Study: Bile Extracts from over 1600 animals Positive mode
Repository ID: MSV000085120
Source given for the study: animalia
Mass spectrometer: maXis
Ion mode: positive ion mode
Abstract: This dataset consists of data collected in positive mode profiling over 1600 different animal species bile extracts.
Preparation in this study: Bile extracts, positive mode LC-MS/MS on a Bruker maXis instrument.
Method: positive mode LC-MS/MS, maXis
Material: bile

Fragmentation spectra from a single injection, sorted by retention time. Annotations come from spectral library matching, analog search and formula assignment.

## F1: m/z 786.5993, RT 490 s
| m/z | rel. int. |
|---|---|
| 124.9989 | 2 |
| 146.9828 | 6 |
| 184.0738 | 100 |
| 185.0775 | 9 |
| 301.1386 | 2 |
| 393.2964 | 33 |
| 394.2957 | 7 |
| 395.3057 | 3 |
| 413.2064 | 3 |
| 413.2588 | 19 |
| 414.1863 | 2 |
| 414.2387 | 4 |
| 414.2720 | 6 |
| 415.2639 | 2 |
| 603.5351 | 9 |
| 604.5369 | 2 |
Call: Ion formula C44H85NO8P+; adduct and structure open. Likely class: Glycerophospholipids. (p = 0.98).
Peak formulas, by exact mass: m/z 184.0738 C5H15NO4P+; m/z 394.2957 C23H40NO4+; m/z 603.5351 C39H71O4+

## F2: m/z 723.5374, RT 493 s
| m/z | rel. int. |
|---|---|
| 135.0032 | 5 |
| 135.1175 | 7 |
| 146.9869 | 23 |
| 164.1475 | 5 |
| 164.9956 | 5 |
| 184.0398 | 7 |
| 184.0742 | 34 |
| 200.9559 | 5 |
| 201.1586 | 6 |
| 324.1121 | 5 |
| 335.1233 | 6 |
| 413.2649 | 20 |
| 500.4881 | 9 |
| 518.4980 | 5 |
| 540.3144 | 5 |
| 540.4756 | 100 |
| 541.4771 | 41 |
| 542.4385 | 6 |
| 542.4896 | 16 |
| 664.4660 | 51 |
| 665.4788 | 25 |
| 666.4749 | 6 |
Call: C39H77N2NaO6P+; most likely C39H77N2O6P as [M+Na]+. No structure assigned. (p = 0.96).
Peak formulas, by exact mass: m/z 135.1175 C10H15+; m/z 184.0398 C11H6NO2+; m/z 200.9559 C4H3NaO6P+; m/z 201.1586 C10H21N2O2+; m/z 664.4660 C36H68NNaO6P+ loss of C3H9N

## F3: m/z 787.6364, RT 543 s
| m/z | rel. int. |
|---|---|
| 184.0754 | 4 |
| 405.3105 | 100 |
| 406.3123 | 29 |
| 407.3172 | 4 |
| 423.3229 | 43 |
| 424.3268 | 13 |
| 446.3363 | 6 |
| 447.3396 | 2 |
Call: Ion formula C54H84NaO2+; adduct and structure open. Likely class: Steroids and steroid derivatives. (p = 1.00).
Peak formulas, by exact mass: m/z 405.3105 C27H42NaO+

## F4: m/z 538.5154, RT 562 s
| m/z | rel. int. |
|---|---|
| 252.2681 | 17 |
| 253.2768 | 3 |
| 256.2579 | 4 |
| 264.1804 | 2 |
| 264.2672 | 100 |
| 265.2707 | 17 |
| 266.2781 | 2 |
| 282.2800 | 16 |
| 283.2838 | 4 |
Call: Head-group and chain ions give ceramide: Cer 18:1;O2/16:0, C34H67NO3, [M+H]+.
Peak formulas, by exact mass: m/z 252.2681 C17H34N+; m/z 264.2672 C18H34N+; m/z 282.2800 C18H36NO+

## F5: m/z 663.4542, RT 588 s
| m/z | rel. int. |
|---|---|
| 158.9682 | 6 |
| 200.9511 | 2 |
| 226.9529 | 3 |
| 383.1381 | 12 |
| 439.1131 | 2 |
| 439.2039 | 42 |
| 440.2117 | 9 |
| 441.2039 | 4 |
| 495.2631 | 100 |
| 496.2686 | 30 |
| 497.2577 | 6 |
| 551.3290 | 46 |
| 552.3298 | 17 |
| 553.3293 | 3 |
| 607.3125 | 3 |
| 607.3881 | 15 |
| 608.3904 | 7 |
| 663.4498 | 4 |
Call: [M+H]+, C42H63O4P, CC(C)(C)c1ccc(OP(=O)(Oc2ccc(C(C)(C)C)cc2C(C)(C)C)Oc2ccc(C(C)(C)C)cc2C(C)(C)C)c(C(C)(C)C)c1, Tris(2,4-di-tert-butylphenyl)phosphate [level 2]. Class: Organic acids and derivatives / Organic phosphoric acids and derivatives.
Peak formulas, by exact mass: m/z 383.1381 C22H24O4P+; m/z 439.2039 C26H32O4P+; m/z 495.2631 C30H40O4P+; m/z 551.3290 C34H48O4P+; m/z 607.3881 C38H56O4P+ loss of C4H8; m/z 663.4498 C42H64O4P+ (precursor)

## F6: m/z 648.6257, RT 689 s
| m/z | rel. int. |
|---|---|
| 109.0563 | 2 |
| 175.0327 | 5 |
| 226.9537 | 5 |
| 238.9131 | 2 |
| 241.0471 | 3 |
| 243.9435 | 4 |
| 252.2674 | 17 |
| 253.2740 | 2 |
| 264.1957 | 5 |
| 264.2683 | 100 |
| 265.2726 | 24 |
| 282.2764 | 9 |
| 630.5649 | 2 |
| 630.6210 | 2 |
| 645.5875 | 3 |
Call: Fragments are those of a ceramide. Mass fits Cer 18:1;O2/24:1, C42H81NO3, as [M+H]+.
Peak formulas, by exact mass: m/z 252.2674 C17H34N+; m/z 264.1957 C16H26NO2+; m/z 264.2683 C18H34N+
